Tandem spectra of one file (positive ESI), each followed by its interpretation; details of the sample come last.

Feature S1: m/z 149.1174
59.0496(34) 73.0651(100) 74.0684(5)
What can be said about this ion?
Likely formula C7H16O3 ([M+H]+, ion C7H17O3+). tR 1.7 min.
Fragment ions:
  m/z 73.0651 C4H9O+
  m/z 59.0496 C3H7O+

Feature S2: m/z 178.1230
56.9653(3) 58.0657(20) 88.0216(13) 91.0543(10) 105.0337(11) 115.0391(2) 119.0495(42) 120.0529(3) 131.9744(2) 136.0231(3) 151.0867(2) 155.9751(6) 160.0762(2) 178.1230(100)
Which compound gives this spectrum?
Composition C11H16NO+; not identified further. tR 1.7 min.
Fragment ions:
  m/z 178.1230 C11H16NO+ precursor
  m/z 119.0495 C8H7O+
  m/z 105.0337 C7H5O+
  m/z 91.0543 C7H7+
  m/z 58.0657 C3H8N+
Ranked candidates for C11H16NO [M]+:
  30% trimethyl(phenacyl)azanium, C[N+](C)(C)CC(=O)c1ccccc1
  70% something else

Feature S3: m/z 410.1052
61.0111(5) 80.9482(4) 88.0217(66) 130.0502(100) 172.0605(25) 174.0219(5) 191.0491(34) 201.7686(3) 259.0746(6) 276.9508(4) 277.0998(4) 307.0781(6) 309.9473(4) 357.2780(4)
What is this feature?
Likely formula C14H23N3O7S2 ([M+H]+, ion C14H24N3O7S2+). tR 1.7 min.
Fragment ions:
  m/z 307.0781 C11H19N2O4S2+
  m/z 259.0746 C10H15N2O4S+
  m/z 174.0219 C6H8NO3S+
  m/z 172.0605 C7H10NO4+
  m/z 130.0502 C5H8NO3+
  m/z 88.0217 C3H6NS+
  m/z 61.0111 C2H5S+
Ranked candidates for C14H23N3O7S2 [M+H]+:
  21% CSCSCC(NC(=O)CCC(NC(C)=O)C(=O)O)C(=O)NCC(=O)O (in silico)
  8% CSCSCC(NC(=O)C(CCC(=O)O)NC(C)=O)C(=O)NCC(=O)O
  71% something else

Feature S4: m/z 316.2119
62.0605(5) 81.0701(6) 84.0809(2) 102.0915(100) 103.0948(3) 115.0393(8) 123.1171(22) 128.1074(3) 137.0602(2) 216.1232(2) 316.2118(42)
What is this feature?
Likely formula C16H29NO5 ([M+H]+, ion C16H30NO5+). Likely class: Fatty Acyls. tR 1.7 min.
Fragment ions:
  m/z 316.2118 C16H30NO5+ precursor
  m/z 123.1171 C9H15+
  m/z 115.0393 C5H7O3+
  m/z 102.0915 C5H12NO+
  m/z 81.0701 C6H9+
  m/z 62.0605 C2H8NO+
Ranked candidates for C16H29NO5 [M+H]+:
  11% COC(=O)CCC(=O)OCCN1C(C)(C)CC(O)CC1(C)C
  3% CC1(C)CC(OC(=O)CCCC(=O)O)CC(C)(C)N1CCO (in silico)
  3% COC(=O)CCC(=O)OC1CC(C)(C)N(CCO)C(C)(C)C1 (in silico)
  83% something else

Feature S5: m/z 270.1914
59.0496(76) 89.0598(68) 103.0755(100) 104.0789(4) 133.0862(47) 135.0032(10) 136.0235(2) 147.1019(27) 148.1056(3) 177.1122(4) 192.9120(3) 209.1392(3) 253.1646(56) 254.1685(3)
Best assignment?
2,5,8,11,14-Pentaoxahexadecan-16-ol, COCCOCCOCCOCCOCCO; C11H24O6, [M+NH4]+. No standard was run. tR 1.7 min.
Fragment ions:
  m/z 253.1646 C11H25O6+
  m/z 147.1019 C7H15O3+ (piece *CCOCCOCCOC)
  m/z 133.0862 C6H13O3+
  m/z 103.0755 C5H11O2+ (piece *CCOCCOC)
  m/z 89.0598 C4H9O2+
  m/z 59.0496 C3H7O+
Ranked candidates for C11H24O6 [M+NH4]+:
  92% 2,5,8,11,14-Pentaoxahexadecan-16-ol, COCCOCCOCCOCCOCCO
  8% something else

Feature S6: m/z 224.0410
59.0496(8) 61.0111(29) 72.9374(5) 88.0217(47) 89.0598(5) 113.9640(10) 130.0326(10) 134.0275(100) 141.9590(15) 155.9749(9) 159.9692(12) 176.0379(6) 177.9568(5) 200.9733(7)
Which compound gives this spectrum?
Likely formula C7H13NO3S2 ([M+H]+, ion C7H14NO3S2+). Likely class: Carboxylic acids and derivatives. tR 1.7 min.
Fragment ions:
  m/z 176.0379 C6H10NO3S+
  m/z 134.0275 C4H8NO2S+
  m/z 130.0326 C5H8NOS+
  m/z 113.9640 C3NO2S+
  m/z 89.0598 C4H9O2+
  m/z 88.0217 C3H6NS+
  m/z 61.0111 C2H5S+
  m/z 59.0496 C3H7O+
Ranked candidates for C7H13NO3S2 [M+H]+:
  41% 2-acetamido-3-(methylsulfanylmethylsulfanyl)propanoic acid, CSCSCC(NC(C)=O)C(=O)O
  4% 2-acetamido-4-(methyldisulfanyl)butanoic acid, CSSCCC(NC(C)=O)C(=O)O
  55% something else

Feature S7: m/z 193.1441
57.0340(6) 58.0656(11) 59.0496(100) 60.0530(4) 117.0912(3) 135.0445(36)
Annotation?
Likely formula C9H20O4 ([M+H]+, ion C9H21O4+). Likely class: Organooxygen compounds. tR 1.7 min.
Fragment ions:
  m/z 59.0496 C3H7O+
  m/z 57.0340 C3H5O+
Ranked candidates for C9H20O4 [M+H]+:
  18% 2-[2-(2-hydroxypropoxy)propoxy]propan-1-ol, CC(O)COC(C)COC(C)CO
  18% 3-[3-(3-hydroxypropoxy)propoxy]propan-1-ol, OCCCOCCCOCCCO
  5% 1-[2-(2-hydroxypropoxy)propoxy]propan-2-ol, CC(O)COCC(C)OCC(C)O
  59% something else

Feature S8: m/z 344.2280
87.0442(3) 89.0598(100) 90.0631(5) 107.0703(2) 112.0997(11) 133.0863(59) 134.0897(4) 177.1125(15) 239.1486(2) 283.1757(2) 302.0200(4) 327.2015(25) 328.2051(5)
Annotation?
heptaethylene glycol, OCCOCCOCCOCCOCCOCCOCCO; C14H30O8, [M+NH4]+. No standard was run. tR 1.8 min.
Fragment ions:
  m/z 327.2015 C14H31O8+
  m/z 177.1125 C8H17O4+ (piece *CCOCCOCCOCCO)
  m/z 133.0863 C6H13O3+ (piece *CCOCCOCCO)
  m/z 89.0598 C4H9O2+ (piece *CCOCCO)
Ranked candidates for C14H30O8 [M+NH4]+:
  96% heptaethylene glycol, OCCOCCOCCOCCOCCOCCOCCO
  4% something else

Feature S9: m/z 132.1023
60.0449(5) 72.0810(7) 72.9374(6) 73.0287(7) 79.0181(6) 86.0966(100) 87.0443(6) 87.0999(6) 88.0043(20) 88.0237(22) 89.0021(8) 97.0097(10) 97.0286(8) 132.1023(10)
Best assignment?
Likely formula C6H13NO2 ([M+H]+, ion C6H14NO2+). tR 1.8 min.
Fragment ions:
  m/z 132.1023 C6H14NO2+ precursor
  m/z 87.0443 C4H7O2+
  m/z 86.0966 C5H12N+
  m/z 73.0287 C3H5O2+
  m/z 72.0810 C4H10N+
  m/z 60.0449 C2H6NO+
Ranked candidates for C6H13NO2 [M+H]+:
  48% Leucine, CC(C)CC(N)C(=O)O
  8% Isoleucine, CCC(C)C(N)C(=O)O
  3% Norleucine, CCCCC(N)C(=O)O
  41% something else

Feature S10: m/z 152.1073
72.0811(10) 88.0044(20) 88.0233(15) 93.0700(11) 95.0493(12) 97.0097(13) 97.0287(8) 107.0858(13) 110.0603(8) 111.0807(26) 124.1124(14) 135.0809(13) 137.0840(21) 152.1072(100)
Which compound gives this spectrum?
Composition C9H14NO+; not identified further. tR 1.8 min.
Fragment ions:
  m/z 152.1072 C9H14NO+ precursor
  m/z 137.0840 C8H11NO+•
  m/z 135.0809 C9H11O+
  m/z 124.1124 C8H14N+
  m/z 111.0807 C7H11O+
  m/z 110.0603 C6H8NO+
  m/z 107.0858 C8H11+
  m/z 95.0493 C6H7O+
  m/z 93.0700 C7H9+
  m/z 72.0811 C4H10N+

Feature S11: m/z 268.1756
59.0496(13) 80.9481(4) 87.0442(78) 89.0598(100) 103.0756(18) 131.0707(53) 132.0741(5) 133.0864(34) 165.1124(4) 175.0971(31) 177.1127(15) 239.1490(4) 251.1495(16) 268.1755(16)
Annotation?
Likely formula C11H22O6 ([M+NH4]+, ion C11H26NO6+). tR 1.8 min.
Fragment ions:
  m/z 268.1755 C11H26NO6+ precursor
  m/z 251.1495 C11H23O6+
  m/z 177.1127 C8H17O4+
  m/z 175.0971 C8H15O4+
  m/z 165.1124 C7H17O4+
  m/z 133.0864 C6H13O3+
  m/z 131.0707 C6H11O3+
  m/z 103.0756 C5H11O2+
  m/z 89.0598 C4H9O2+
  m/z 87.0442 C4H7O2+
  m/z 59.0496 C3H7O+
Ranked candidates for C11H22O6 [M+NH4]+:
  22% COCCOCCOCCOCCOCC=O
  14% methyl 3-[2-[2-(2-methoxyethoxy)ethoxy]ethoxy]propanoate, COCCOCCOCCOCCC(=O)OC
  64% something else

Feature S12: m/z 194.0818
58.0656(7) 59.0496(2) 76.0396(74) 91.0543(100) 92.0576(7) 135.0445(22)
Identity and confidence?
Phenylacetylglycine, O=C(O)CNC(=O)Cc1ccccc1; C10H11NO3, [M+H]+. No standard was run. Likely class: Carboxylic acids and derivatives. tR 1.8 min.
Fragment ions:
  m/z 135.0445 C8H7O2+
  m/z 91.0543 C7H7+ benzyl/tropylium
  m/z 76.0396 C2H6NO2+
  m/z 58.0656 C3H8N+
Ranked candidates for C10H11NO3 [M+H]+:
  93% Phenylacetylglycine, O=C(O)CNC(=O)Cc1ccccc1
  7% something else

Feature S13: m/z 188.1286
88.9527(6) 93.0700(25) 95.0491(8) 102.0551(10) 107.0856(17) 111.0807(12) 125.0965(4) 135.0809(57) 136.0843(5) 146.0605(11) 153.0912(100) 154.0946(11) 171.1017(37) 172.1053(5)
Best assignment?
Likely formula C9H14O3 ([M+NH4]+, ion C9H18NO3+). tR 1.8 min.
Fragment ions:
  m/z 171.1017 C9H15O3+
  m/z 153.0912 C9H13O2+
  m/z 135.0809 C9H11O+
  m/z 125.0965 C8H13O+
  m/z 111.0807 C7H11O+
  m/z 107.0856 C8H11+
  m/z 95.0491 C6H7O+
  m/z 93.0700 C7H9+
Ranked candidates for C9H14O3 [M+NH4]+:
  22% 5-(4-oxopentyl)oxolan-2-one, CC(=O)CCCC1CCC(=O)O1
  4% 6-(3-oxobutyl)oxan-2-one, CC(=O)CCC1CCCC(=O)O1
  74% something else

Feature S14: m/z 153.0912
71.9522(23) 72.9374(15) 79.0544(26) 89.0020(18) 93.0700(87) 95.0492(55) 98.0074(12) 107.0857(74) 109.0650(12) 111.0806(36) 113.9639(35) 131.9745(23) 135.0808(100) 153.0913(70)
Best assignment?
Composition C9H13O2+; not identified further. May be an in-source fragment. tR 1.8 min.
Fragment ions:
  m/z 153.0913 C9H13O2+ precursor
  m/z 135.0808 C9H11O+
  m/z 111.0806 C7H11O+
  m/z 109.0650 C7H9O+
  m/z 107.0857 C8H11+
  m/z 95.0492 C6H7O+
  m/z 93.0700 C7H9+
  m/z 79.0544 C6H7+

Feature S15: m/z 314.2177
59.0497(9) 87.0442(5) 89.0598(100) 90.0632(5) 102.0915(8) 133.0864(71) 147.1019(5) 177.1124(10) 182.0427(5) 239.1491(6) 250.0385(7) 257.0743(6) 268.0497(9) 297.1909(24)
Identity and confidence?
Likely formula C13H28O7 ([M+NH4]+, ion C13H32NO7+). tR 1.8 min.
Fragment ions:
  m/z 297.1909 C13H29O7+
  m/z 239.1491 C10H23O6+
  m/z 147.1019 C7H15O3+
  m/z 133.0864 C6H13O3+
  m/z 89.0598 C4H9O2+
  m/z 87.0442 C4H7O2+
  m/z 59.0497 C3H7O+
Ranked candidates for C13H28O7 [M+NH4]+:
  30% hexaethylene glycol monomethyl ether, COCCOCCOCCOCCOCCOCCO
  25% OCCCOCCOCCOCCOCCOCCO
  7% CC(O)COCCOCCOCCOCCOCCO
  38% something else

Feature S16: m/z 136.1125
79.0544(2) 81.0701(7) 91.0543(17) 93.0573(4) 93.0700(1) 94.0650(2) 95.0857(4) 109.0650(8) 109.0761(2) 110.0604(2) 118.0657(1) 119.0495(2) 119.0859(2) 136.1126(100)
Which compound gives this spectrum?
Composition C9H14N+; not identified further. tR 1.9 min.
Fragment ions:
  m/z 136.1126 C9H14N+ precursor
  m/z 119.0859 C9H11+
  m/z 95.0857 C7H11+
  m/z 94.0650 C6H8N+
  m/z 93.0700 C7H9+
  m/z 91.0543 C7H7+
  m/z 81.0701 C6H9+
  m/z 79.0544 C6H7+

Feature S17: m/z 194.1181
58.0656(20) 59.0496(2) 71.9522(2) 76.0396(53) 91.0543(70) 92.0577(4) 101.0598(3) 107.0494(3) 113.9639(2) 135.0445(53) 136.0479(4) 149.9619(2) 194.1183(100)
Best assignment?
Composition C11H16NO2+; not identified further. tR 1.9 min.
Fragment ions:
  m/z 194.1183 C11H16NO2+ precursor
  m/z 135.0445 C8H7O2+
  m/z 107.0494 C7H7O+
  m/z 101.0598 C5H9O2+
  m/z 91.0543 C7H7+
  m/z 76.0396 C2H6NO2+
  m/z 58.0656 C3H8N+

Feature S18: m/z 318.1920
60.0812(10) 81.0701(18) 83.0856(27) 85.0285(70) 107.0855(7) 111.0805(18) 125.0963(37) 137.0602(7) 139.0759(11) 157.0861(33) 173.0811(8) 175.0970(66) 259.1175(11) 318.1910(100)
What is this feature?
Level 3: CAR 8:1;O2 | C15H27NO6 | [M+H]+. tR 1.9 min.
Fragment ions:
  m/z 318.1910 C15H28NO6+ precursor
  m/z 259.1175 C12H19O6+
  m/z 175.0970 C8H15O4+
  m/z 173.0811 C8H13O4+
  m/z 157.0861 C8H13O3+
  m/z 139.0759 C8H11O2+
  m/z 137.0602 C8H9O2+
  m/z 125.0963 C8H13O+
  m/z 111.0805 C7H11O+
  m/z 107.0855 C8H11+
  m/z 85.0285 C4H5O2+
  m/z 83.0856 C6H11+
  m/z 81.0701 C6H9+
  m/z 60.0812 C3H10N+

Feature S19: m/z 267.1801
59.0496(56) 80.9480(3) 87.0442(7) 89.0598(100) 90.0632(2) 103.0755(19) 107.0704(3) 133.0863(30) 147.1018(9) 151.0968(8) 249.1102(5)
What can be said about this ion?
Likely formula C12H26O6 ([M+H]+, ion C12H27O6+). tR 1.9 min.
Fragment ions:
  m/z 151.0968 C6H15O4+
  m/z 147.1018 C7H15O3+
  m/z 133.0863 C6H13O3+
  m/z 103.0755 C5H11O2+
  m/z 89.0598 C4H9O2+
  m/z 87.0442 C4H7O2+
  m/z 59.0496 C3H7O+
Ranked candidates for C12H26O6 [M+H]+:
  8% CC(O)COCCOCCOCCOCC(C)O
  5% CC(CO)OCCOCCOCCOC(C)CO
  5% OCCCOCCOCCOCCOCCCO
  4% CC(CO)OCC(C)OCCOCCOCCO (in silico)
  3% CC(O)COC(C)COCCOCCOCCO (in silico)
  75% something else

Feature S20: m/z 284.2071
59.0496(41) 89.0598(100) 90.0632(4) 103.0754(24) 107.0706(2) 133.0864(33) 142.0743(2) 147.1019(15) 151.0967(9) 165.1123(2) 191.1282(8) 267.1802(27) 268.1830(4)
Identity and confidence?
Likely formula C12H26O6 ([M+NH4]+, ion C12H30NO6+). tR 1.9 min.
Fragment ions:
  m/z 267.1802 C12H27O6+
  m/z 191.1282 C9H19O4+
  m/z 151.0967 C6H15O4+
  m/z 147.1019 C7H15O3+
  m/z 133.0864 C6H13O3+
  m/z 103.0754 C5H11O2+
  m/z 89.0598 C4H9O2+
  m/z 59.0496 C3H7O+
Ranked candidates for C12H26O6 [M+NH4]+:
  5% CC(CO)OCC(C)OCCOCCOCCO (in silico)
  5% CC(O)COC(C)COCCOCCOCCO (in silico)
  3% COCCOCCOCCOCCOC(C)CO
  87% something else

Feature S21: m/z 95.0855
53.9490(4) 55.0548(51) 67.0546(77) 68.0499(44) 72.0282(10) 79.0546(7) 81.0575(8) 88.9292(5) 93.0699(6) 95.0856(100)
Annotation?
Composition C7H11+; not identified further. tR 2.0 min.
Fragment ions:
  m/z 95.0856 C7H11+ precursor
  m/z 79.0546 C6H7+
  m/z 67.0546 C5H7+
  m/z 55.0548 C4H7+

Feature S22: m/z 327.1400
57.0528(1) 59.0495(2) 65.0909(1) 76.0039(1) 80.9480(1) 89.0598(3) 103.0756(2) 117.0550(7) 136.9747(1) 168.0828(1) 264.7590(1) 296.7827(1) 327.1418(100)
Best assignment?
Composition C11H23N2O9+; not identified further. Another ion of the same compound would help confirm this. tR 2.0 min.
Fragment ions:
  m/z 327.1418 C11H23N2O9+ precursor
  m/z 117.0550 C5H9O3+
  m/z 103.0756 C5H11O2+
  m/z 89.0598 C4H9O2+
  m/z 76.0039 CH2NO3+
  m/z 59.0495 C3H7O+

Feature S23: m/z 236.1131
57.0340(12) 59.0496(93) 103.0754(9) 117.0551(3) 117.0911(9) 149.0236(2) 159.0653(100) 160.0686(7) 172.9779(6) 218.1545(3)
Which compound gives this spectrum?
Likely formula C9H14O6 ([M+NH4]+, ion C9H18NO6+). tR 2.0 min.
Fragment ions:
  m/z 159.0653 C7H11O4+
  m/z 117.0911 C6H13O2+
  m/z 103.0754 C5H11O2+
  m/z 59.0496 C3H7O+
  m/z 57.0340 C3H5O+
Ranked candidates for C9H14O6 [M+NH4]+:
  24% 1,1-diacetyloxypropan-2-yl acetate, CC(=O)OC(C)C(OC(C)=O)OC(C)=O
  21% triacetin, CC(=O)OCC(COC(C)=O)OC(C)=O
  5% 3,3-diacetyloxypropyl acetate, CC(=O)OCCC(OC(C)=O)OC(C)=O
  50% something else

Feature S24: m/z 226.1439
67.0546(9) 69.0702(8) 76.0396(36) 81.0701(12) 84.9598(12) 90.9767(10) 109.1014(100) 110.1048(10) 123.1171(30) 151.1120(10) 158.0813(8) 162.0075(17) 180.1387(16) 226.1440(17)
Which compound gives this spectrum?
Likely formula C12H19NO3 ([M+H]+, ion C12H20NO3+). tR 2.0 min.
Fragment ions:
  m/z 226.1440 C12H20NO3+ precursor
  m/z 180.1387 C11H18NO+
  m/z 158.0813 C7H12NO3+
  m/z 151.1120 C10H15O+
  m/z 123.1171 C9H15+
  m/z 109.1014 C8H13+
  m/z 81.0701 C6H9+
  m/z 76.0396 C2H6NO2+
  m/z 69.0702 C5H9+
  m/z 67.0546 C5H7+

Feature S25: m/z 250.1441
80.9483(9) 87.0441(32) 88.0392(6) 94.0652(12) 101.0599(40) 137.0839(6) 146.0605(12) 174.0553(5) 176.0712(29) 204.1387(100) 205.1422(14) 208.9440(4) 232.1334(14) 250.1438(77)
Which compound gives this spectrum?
Composition C14H20NO3+; not identified further. tR 2.0 min.
Fragment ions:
  m/z 250.1438 C14H20NO3+ precursor
  m/z 232.1334 C14H18NO2+
  m/z 204.1387 C13H18NO+
  m/z 176.0712 C10H10NO2+
  m/z 146.0605 C9H8NO+
  m/z 101.0599 C5H9O2+
  m/z 94.0652 C6H8N+
  m/z 88.0392 C3H6NO2+
  m/z 87.0441 C4H7O2+

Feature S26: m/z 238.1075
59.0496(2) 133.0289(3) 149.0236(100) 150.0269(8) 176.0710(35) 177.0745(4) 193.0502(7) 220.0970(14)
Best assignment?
Likely formula C12H15NO4 ([M+H]+, ion C12H16NO4+). Likely class: Benzene and substituted derivatives. tR 2.1 min.
Fragment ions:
  m/z 220.0970 C12H14NO3+
  m/z 193.0502 C10H9O4+
  m/z 176.0710 C10H10NO2+
  m/z 149.0236 C8H5O3+
Ranked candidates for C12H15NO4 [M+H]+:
  20% CN(C)C(=O)c1ccccc1C(=O)OCCO (in silico)
  80% something else

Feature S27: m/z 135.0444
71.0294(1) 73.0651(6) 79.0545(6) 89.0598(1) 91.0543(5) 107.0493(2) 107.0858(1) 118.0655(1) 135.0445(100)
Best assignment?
Composition C8H7O2+; not identified further. May be an in-source fragment. tR 2.1 min.
Fragment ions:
  m/z 135.0445 C8H7O2+ precursor
  m/z 107.0493 C7H7O+
  m/z 91.0543 C7H7+
  m/z 79.0545 C6H7+

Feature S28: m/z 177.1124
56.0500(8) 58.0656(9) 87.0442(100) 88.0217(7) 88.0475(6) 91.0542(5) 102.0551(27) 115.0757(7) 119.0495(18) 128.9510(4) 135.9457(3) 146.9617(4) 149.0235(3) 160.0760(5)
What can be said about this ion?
Likely formula C8H16O4 ([M+H]+, ion C8H17O4+). tR 2.1 min.
Fragment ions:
  m/z 115.0757 C6H11O2+
  m/z 91.0542 C7H7+
  m/z 87.0442 C4H7O2+
Ranked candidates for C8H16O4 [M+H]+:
  14% 2-(2-ethoxyethoxy)ethyl acetate, CCOCCOCCOC(C)=O
  86% something else

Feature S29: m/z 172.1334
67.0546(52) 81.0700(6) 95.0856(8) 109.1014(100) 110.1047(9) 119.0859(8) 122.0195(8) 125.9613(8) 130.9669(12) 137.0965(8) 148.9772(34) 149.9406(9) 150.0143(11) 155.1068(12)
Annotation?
Likely formula C9H14O2 ([M+NH4]+, ion C9H18NO2+). tR 2.1 min.
Fragment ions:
  m/z 155.1068 C9H15O2+
  m/z 137.0965 C9H13O+
  m/z 119.0859 C9H11+
  m/z 109.1014 C8H13+
  m/z 95.0856 C7H11+
  m/z 81.0700 C6H9+
  m/z 67.0546 C5H7+

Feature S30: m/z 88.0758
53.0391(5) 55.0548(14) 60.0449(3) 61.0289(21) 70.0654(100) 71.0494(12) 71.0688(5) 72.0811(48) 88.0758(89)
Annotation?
Likely formula C4H9NO ([M+H]+, ion C4H10NO+). tR 2.2 min.
Fragment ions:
  m/z 88.0758 C4H10NO+ precursor
  m/z 71.0494 C4H7O+
  m/z 70.0654 C4H8N+
  m/z 53.0391 C4H5+
Ranked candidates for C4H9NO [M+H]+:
  39% Isobutyramide, CC(C)C(N)=O
  5% 3-aminobutan-2-one, CC(=O)C(C)N
  56% something else

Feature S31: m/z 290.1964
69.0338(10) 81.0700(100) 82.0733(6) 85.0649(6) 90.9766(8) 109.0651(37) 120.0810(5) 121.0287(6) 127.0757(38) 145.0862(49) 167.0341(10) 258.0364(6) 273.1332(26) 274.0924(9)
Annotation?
Likely formula C14H24O5 ([M+NH4]+, ion C14H28NO5+). tR 2.2 min.
Fragment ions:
  m/z 145.0862 C7H13O3+
  m/z 127.0757 C7H11O2+
  m/z 121.0287 C7H5O2+
  m/z 109.0651 C7H9O+
  m/z 85.0649 C5H9O+
  m/z 81.0700 C6H9+
  m/z 69.0338 C4H5O+

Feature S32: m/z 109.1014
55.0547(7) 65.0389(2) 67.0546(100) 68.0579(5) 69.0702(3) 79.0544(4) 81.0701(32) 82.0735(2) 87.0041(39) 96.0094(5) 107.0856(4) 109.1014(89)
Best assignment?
Composition C8H13+; not identified further. tR 2.2 min.
Fragment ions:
  m/z 109.1014 C8H13+ precursor
  m/z 81.0701 C6H9+
  m/z 67.0546 C5H7+
  m/z 55.0547 C4H7+

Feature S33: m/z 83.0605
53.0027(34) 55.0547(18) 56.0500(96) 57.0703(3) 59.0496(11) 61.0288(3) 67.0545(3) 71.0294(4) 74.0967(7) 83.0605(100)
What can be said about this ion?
Likely formula C4H6N2 ([M+H]+, ion C4H7N2+). tR 2.2 min.
Fragment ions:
  m/z 83.0605 C4H7N2+ precursor
  m/z 56.0500 C3H6N+
Ranked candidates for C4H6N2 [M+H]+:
  48% Fomepizole, Cc1cn[nH]c1
  6% 4-methylimidazole, Cc1cnc[nH]1
  46% something else

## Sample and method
Species: Mus musculus
MS platform: Q Exactive
Material: blood plasma
Time: 10 weeks
Title: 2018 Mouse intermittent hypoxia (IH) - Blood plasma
